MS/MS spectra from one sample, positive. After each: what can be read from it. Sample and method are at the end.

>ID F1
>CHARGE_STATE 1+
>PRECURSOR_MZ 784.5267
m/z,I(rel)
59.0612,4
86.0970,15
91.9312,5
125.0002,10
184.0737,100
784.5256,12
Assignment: Unassigned. tR 7.9 min.

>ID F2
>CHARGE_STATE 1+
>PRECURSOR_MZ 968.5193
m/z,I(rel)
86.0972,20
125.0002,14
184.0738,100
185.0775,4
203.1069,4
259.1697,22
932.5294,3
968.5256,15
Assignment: Unassigned. tR 7.6 min.

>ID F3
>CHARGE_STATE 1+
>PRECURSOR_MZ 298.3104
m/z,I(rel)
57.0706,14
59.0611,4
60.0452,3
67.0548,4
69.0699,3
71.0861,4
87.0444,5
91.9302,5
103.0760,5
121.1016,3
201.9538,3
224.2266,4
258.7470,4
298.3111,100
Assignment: Fragment formulas: 71.0861 C5H11+, 67.0548 C5H7+, 57.0706 C4H9+. Composition C19H40NO+; not identified further. (p = 0.90). tR 7.7 min.

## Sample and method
Species: Homo sapiens
Mass spectrometer: Q-Exactive
Study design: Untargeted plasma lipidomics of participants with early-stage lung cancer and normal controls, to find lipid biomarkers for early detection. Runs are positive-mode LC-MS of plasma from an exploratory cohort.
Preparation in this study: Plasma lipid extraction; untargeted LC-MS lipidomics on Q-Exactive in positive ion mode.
Material: plasma
Clinical group: normal control
Method: positive mode LC-MS, Q-Exactive
Study: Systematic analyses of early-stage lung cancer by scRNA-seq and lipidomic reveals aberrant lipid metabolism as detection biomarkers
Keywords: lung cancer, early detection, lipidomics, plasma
